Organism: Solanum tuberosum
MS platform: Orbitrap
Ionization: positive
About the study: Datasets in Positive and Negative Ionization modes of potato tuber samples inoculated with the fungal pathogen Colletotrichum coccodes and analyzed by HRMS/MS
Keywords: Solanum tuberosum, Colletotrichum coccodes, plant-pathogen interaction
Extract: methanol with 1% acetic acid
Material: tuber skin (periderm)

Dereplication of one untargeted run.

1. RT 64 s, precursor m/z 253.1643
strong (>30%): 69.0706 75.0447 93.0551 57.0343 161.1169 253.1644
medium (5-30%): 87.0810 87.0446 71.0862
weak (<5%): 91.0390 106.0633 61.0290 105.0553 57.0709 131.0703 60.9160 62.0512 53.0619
Ion C11H25O6+, likely [M+H]+ of C11H24O6; structure open. Likely class: Glycerolipids. (p = 0.99).
Possible structures for C11H24O6 [M+H]+ (probability): CC(C)(COCC(O)CO)COCC(O)CO (0.18); 3-[5-(2,3-dihydroxypropoxy)pentoxy]propane-1,2-diol, OCC(O)COCCCCCOCC(O)CO (0.13); 3-[2-(2,3-dihydroxypropoxymethyl)butoxy]propane-1,2-diol, CCC(COCC(O)CO)COCC(O)CO (0.07); something else (0.62)
Annotated peaks: 57.0343: C3H5O+; 69.0706: C5H9+; 71.0862: C5H11+; 75.0447: C3H7O2+; 87.0446: C4H7O2+; 87.0810: C5H11O+; 93.0551: C3H9O3+; 161.1169: C8H17O3+; 253.1644: C11H25O6+ (precursor)

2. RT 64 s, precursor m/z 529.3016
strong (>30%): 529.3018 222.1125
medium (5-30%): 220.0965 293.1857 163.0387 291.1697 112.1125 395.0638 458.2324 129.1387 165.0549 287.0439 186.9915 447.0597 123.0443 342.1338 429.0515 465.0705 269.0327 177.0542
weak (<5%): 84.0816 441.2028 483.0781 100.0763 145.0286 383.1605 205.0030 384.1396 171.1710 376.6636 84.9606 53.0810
Ion C28H41N4O6+, likely [M+H]+ of C28H40N4O6; structure open. (p = 0.96).
Possible structures for C28H40N4O6 [M+H]+ (probability): O=C(C=Cc1ccc(O)c(O)c1)NCCCNCCCCNCCCNC(=O)CCc1ccc(O)c(O)c1 (in silico) (0.13); NCCCN(CCCCNCCCNC(=O)CCc1ccc(O)c(O)c1)C(=O)C=Cc1ccc(O)c(O)c1 (in silico) (0.06); NCCCNCCCCN(CCCNC(=O)C=Cc1ccc(O)c(O)c1)C(=O)CCc1ccc(O)c(O)c1 (in silico) (0.03); something else (0.78)
Annotated peaks: 84.0816: C5H10N+; 100.0763: C5H10NO+; 112.1125: C7H14N+; 123.0443: C7H7O2+; 129.1387: C7H17N2+; 145.0286: C9H5O2+; 163.0387: C9H7O3+; 165.0549: C9H9O3+; 220.0965: C12H14NO3+; 222.1125: C12H16NO3+; 287.0439: C14H9NO6+•; 291.1697: C16H23N2O3+; 293.1857: C16H25N2O3+; 342.1338: C19H20NO5+; 383.1605: C21H23N2O5+; 441.2028: C24H29N2O6+; 529.3018: C28H41N4O6+ (precursor)

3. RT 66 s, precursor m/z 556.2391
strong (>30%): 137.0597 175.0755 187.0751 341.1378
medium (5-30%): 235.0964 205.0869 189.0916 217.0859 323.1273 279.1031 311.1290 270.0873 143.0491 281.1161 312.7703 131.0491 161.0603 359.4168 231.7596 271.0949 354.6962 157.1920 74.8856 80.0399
[M+NH4]+ of C26H34O12; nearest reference COc1cc(C(O)C2COC(c3ccc(OC4OC(CO)C(O)C(O)C4O)c(OC)c3)C2CO)ccc1O, or a close isomer. Ambiguous: olivil 4-O-glucopyranoside (COc1cc(CC2(O)COC(c3ccc(OC4OC(CO)C(O)C(O)C4O)c(OC)c3)C2CO)ccc1O) fits too. Class: Lignans, neolignans and related compounds > Lignan glycosides.
Annotated peaks: 137.0597: C8H9O2+; 175.0755: C11H11O2+; 187.0751: C12H11O2+; 189.0916: C12H13O2+; 205.0869: C12H13O3+; 217.0859: C13H13O3+; 279.1031: C18H15O3+

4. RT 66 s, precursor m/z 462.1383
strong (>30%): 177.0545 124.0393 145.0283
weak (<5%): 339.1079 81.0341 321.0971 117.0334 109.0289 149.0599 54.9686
Ion C22H24NO10+, likely [M+H]+ of C22H23NO10; structure open. Likely class: Cinnamic acids and derivatives. (p = 0.96).
Possible structures for C22H23NO10 [M+H]+ (probability): COc1cc(C=CC(=O)OCC2OC(OC(=O)c3cccnc3)C(O)C(O)C2O)ccc1O (in silico) (0.10); COc1cc(C=CC(=O)OCC2OC([n+]3cccc(C(=O)[O-])c3)C(O)C(O)C2O)ccc1O (in silico) (0.06); something else (0.84)
Annotated peaks: 81.0341: C5H5O+; 124.0393: C6H6NO2+; 145.0283: C9H5O2+; 177.0545: C10H9O3+; 339.1079: C16H19O8+

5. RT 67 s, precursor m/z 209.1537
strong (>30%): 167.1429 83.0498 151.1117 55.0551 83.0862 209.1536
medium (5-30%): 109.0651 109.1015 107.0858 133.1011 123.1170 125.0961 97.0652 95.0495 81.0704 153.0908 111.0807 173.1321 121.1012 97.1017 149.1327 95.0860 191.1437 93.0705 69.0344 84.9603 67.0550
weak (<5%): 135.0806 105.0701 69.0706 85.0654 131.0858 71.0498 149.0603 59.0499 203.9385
Ion formula C13H21O2+; adduct and structure open. (p = 1.00).
Annotated peaks: 55.0551: C4H7+; 67.0550: C5H7+; 69.0344: C4H5O+; 69.0706: C5H9+; 81.0704: C6H9+; 83.0498: C5H7O+; 83.0862: C6H11+; 85.0654: C5H9O+; 93.0705: C7H9+; 95.0495: C6H7O+; 95.0860: C7H11+; 97.0652: C6H9O+; 97.1017: C7H13+; 105.0701: C8H9+; 107.0858: C8H11+; 109.0651: C7H9O+; 109.1015: C8H13+; 111.0807: C7H11O+; 121.1012: C9H13+; 123.1170: C9H15+; 125.0961: C8H13O+; 133.1011: C10H13+; 135.0806: C9H11O+; 149.1327: C11H17+; 151.1117: C10H15O+; 153.0908: C9H13O2+; 167.1429: C11H19O+; 173.1321: C13H17+; 191.1437: C13H19O+; 209.1536: C13H21O2+ (precursor)
